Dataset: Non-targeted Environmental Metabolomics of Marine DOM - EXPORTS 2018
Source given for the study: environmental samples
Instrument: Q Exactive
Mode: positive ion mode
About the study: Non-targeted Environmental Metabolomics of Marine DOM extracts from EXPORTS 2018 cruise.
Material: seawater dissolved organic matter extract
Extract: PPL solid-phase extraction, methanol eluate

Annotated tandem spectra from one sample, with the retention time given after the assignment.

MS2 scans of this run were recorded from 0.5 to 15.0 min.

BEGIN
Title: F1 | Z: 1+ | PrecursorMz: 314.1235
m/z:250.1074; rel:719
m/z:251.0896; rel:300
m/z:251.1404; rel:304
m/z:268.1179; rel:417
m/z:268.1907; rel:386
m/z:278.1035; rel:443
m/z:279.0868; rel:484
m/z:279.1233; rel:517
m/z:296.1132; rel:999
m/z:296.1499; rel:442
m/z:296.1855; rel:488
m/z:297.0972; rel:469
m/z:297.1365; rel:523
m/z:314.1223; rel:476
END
Composition C14H20NO7+; not identified further. Estimated probability 0.96. RT 3.28 min.
Assigned peaks: m/z 250.1074 C13H16NO4+ (loss of CH2O2 + H2O) | m/z 268.1179 C13H18NO5+ (loss of CH2O2) | m/z 279.0868 C14H15O6+ (loss of H2O + NH3) | m/z 296.1132 C14H18NO6+ (loss of H2O) | m/z 297.0972 C14H17O7+ (loss of NH3) | m/z 314.1223 C14H20NO7+ (precursor)

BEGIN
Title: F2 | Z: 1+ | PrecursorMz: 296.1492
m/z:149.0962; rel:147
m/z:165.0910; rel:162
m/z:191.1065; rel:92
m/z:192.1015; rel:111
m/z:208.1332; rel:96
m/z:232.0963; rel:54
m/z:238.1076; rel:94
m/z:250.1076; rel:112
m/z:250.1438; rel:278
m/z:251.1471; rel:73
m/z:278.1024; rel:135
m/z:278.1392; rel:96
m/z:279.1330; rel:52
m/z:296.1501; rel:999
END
Composition C15H22NO5+; not identified further. Estimated probability 1.00. RT 3.25 min.
Assigned peaks: m/z 149.0962 C10H13O+ | m/z 165.0910 C10H13O2+ | m/z 191.1065 C12H15O2+ | m/z 192.1015 C11H14NO2+ | m/z 208.1332 C12H18NO2+ (loss of C3H4O3) | m/z 232.0963 C13H14NO3+ (loss of C2H8O2) | m/z 238.1076 C12H16NO4+ (loss of C3H6O) | m/z 250.1076 C13H16NO4+ (loss of C2H6O) | m/z 250.1438 C14H20NO3+ (loss of CH2O2) | m/z 278.1392 C15H20NO4+ (loss of H2O) | m/z 296.1501 C15H22NO5+ (precursor)

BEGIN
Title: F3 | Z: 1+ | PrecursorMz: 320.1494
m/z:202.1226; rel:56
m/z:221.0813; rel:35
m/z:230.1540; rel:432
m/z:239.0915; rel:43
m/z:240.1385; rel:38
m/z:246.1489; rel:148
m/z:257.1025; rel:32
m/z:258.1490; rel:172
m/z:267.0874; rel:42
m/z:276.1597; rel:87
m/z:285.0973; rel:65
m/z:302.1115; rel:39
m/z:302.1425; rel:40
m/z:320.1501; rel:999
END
Likely formula C17H21NO5 ([M+H]+, ion C17H22NO5+). Estimated probability 0.86. RT 2.90 min.
Assigned peaks: m/z 202.1226 C13H16NO+ | m/z 221.0813 C12H13O4+ (loss of C5H9NO) | m/z 230.1540 C15H20NO+ (loss of C2H2O4) | m/z 239.0915 C12H15O5+ (loss of C5H7N) | m/z 240.1385 C16H18NO+ (loss of CH4O4) | m/z 246.1489 C15H20NO2+ (loss of C2H2O3) | m/z 258.1490 C16H20NO2+ (loss of CH2O3) | m/z 276.1597 C16H22NO3+ (loss of CO2) | m/z 320.1501 C17H22NO5+ (precursor)

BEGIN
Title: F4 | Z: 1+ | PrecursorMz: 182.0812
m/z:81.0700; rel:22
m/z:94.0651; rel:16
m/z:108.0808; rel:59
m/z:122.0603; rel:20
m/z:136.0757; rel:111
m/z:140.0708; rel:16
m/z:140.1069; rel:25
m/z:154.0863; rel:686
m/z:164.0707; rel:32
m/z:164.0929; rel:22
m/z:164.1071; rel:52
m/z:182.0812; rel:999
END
Composition C9H12NO3+; not identified further. Estimated probability 0.99. RT 2.94 min.
Assigned peaks: m/z 108.0808 C7H10N+ (loss of C2H2O3) | m/z 136.0757 C8H10NO+ (loss of CH2O2) | m/z 154.0863 C8H12NO2+ (loss of CO) | m/z 164.0707 C9H10NO2+ (loss of H2O) | m/z 182.0812 C9H12NO3+ (precursor)

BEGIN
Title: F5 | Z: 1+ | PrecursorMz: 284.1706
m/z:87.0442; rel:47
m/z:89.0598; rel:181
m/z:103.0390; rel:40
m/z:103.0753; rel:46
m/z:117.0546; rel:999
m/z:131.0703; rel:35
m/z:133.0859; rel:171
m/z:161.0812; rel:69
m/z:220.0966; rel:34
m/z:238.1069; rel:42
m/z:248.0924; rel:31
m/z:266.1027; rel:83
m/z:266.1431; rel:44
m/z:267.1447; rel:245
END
Likely formula C11H22O7 ([M+NH4]+, ion C11H26NO7+). Estimated probability 0.99. RT 3.41 min.
Assigned peaks: m/z 87.0442 C4H7O2+ | m/z 89.0598 C4H9O2+ | m/z 103.0390 C4H7O3+ | m/z 103.0753 C5H11O2+ | m/z 117.0546 C5H9O3+ | m/z 133.0859 C6H13O3+ | m/z 267.1447 C11H23O7+ (loss of NH3)

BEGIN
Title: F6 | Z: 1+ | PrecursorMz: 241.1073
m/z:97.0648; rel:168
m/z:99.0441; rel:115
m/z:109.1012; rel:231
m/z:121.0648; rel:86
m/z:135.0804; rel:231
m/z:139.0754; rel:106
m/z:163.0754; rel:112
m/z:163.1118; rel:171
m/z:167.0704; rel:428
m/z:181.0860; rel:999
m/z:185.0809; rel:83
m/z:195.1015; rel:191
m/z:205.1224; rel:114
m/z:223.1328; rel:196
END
Likely formula C12H16O5 ([M+H]+, ion C12H17O5+). Estimated probability 0.89. RT 4.87 min.
Assigned peaks: m/z 97.0648 C6H9O+ | m/z 99.0441 C5H7O2+ | m/z 109.1012 C8H13+ | m/z 121.0648 C8H9O+ | m/z 135.0804 C9H11O+ | m/z 139.0754 C8H11O2+ | m/z 163.0754 C10H11O2+ (loss of C2H6O3) | m/z 163.1118 C11H15O+ (loss of CH2O4) | m/z 167.0704 C9H11O3+ (loss of C3H6O2) | m/z 181.0860 C10H13O3+ (loss of C2H4O2) | m/z 185.0809 C9H13O4+ (loss of C3H4O) | m/z 195.1015 C11H15O3+ (loss of CH2O2)

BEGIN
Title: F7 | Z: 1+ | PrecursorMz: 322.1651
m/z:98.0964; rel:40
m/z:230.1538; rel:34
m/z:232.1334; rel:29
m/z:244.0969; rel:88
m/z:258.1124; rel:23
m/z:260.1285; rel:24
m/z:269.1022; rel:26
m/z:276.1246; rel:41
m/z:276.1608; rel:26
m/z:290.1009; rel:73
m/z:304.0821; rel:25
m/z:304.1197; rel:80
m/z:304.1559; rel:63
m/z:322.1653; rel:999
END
Composition C17H24NO5+; not identified further. Estimated probability 0.91. RT 3.36 min.
Assigned peaks: m/z 98.0964 C6H12N+ | m/z 230.1538 C15H20NO+ (loss of C2H4O4) | m/z 232.1334 C14H18NO2+ (loss of C3H6O3) | m/z 244.0969 C14H14NO3+ (loss of C3H10O2) | m/z 258.1124 C15H16NO3+ (loss of C2H8O2) | m/z 260.1285 C15H18NO3+ (loss of C2H6O2) | m/z 322.1653 C17H24NO5+ (precursor)

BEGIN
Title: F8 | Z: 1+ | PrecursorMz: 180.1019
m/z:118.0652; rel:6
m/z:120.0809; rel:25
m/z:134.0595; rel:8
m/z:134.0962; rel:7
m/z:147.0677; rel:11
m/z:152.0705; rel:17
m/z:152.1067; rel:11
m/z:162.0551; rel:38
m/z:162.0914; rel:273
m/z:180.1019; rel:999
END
Likely formula C10H13NO2 ([M+H]+, ion C10H14NO2+). Estimated probability 0.77. RT 3.43 min.
Assigned peaks: m/z 120.0809 C8H10N+ (loss of C2H4O2) | m/z 152.0705 C8H10NO2+ (loss of C2H4) | m/z 162.0914 C10H12NO+ (loss of H2O) | m/z 180.1019 C10H14NO2+ (precursor)

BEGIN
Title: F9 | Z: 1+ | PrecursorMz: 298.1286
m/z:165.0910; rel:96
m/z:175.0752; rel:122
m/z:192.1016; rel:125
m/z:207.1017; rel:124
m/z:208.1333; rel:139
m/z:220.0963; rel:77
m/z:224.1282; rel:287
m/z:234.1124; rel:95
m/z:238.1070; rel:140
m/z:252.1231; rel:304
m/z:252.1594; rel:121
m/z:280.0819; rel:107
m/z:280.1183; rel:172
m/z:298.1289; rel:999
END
Likely formula C14H19NO6 ([M+H]+, ion C14H20NO6+). Estimated probability 0.87. RT 3.03 min.
Assigned peaks: m/z 165.0910 C10H13O2+ | m/z 175.0752 C11H11O2+ | m/z 192.1016 C11H14NO2+ | m/z 207.1017 C12H15O3+ (loss of C2H5NO3) | m/z 208.1333 C12H18NO2+ (loss of C2H2O4) | m/z 220.0963 C12H14NO3+ (loss of C2H6O3) | m/z 224.1282 C12H18NO3+ (loss of C2H2O3) | m/z 234.1124 C13H16NO3+ (loss of CH2O2 + H2O) | m/z 238.1070 C12H16NO4+ (loss of C2H4O2) | m/z 252.1231 C13H18NO4+ (loss of CH2O2) | m/z 280.1183 C14H18NO5+ (loss of H2O) | m/z 298.1289 C14H20NO6+ (precursor)

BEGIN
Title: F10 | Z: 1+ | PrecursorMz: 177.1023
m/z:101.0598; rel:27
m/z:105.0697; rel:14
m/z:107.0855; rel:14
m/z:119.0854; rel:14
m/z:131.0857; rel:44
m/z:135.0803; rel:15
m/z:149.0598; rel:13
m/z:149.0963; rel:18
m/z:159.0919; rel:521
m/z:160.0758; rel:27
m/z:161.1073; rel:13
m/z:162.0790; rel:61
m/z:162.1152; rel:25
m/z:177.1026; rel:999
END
Composition C10H13N2O+; not identified further. Estimated probability 1.00. RT 3.67 min.
Assigned peaks: m/z 159.0919 C10H11N2+ (loss of H2O) | m/z 160.0758 C10H10NO+ (loss of NH3) | m/z 162.0790 C9H10N2O+• | m/z 177.1026 C10H13N2O+ (precursor)

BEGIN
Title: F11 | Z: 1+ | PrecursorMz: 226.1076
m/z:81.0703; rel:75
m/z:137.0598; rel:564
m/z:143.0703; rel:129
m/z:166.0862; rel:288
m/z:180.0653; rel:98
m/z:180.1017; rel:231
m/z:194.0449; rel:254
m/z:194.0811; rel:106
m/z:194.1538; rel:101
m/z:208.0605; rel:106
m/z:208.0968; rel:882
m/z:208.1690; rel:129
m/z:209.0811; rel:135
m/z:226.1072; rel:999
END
Likely formula C11H15NO4 ([M+H]+, ion C11H16NO4+). Estimated probability 0.85. RT 3.20 min.
Assigned peaks: m/z 81.0703 C6H9+ | m/z 137.0598 C8H9O2+ (loss of C3H7NO2) | m/z 143.0703 C7H11O3+ (loss of C4H5NO) | m/z 166.0862 C9H12NO2+ (loss of C2H4O2) | m/z 180.0653 C9H10NO3+ (loss of C2H6O) | m/z 180.1017 C10H14NO2+ (loss of CH2O2) | m/z 194.0811 C10H12NO3+ (loss of CH4O) | m/z 208.0968 C11H14NO3+ (loss of H2O) | m/z 209.0811 C11H13O4+ (loss of NH3) | m/z 226.1072 C11H16NO4+ (precursor)

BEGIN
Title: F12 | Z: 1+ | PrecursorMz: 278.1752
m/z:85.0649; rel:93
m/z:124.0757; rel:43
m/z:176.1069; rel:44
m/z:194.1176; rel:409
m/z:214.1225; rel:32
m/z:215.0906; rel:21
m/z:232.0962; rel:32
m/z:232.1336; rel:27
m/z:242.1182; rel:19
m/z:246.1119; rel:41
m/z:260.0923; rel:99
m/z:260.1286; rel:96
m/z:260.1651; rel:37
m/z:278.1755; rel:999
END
Composition C16H24NO3+; not identified further. Estimated probability 0.91. RT 3.38 min.
Assigned peaks: m/z 85.0649 C5H9O+ | m/z 124.0757 C7H10NO+ | m/z 176.1069 C11H14NO+ | m/z 194.1176 C11H16NO2+ (loss of C5H8O) | m/z 214.1225 C14H16NO+ (loss of C2H8O2) | m/z 232.1336 C14H18NO2+ (loss of C2H6O) | m/z 260.1651 C16H22NO2+ (loss of H2O) | m/z 278.1755 C16H24NO3+ (precursor)
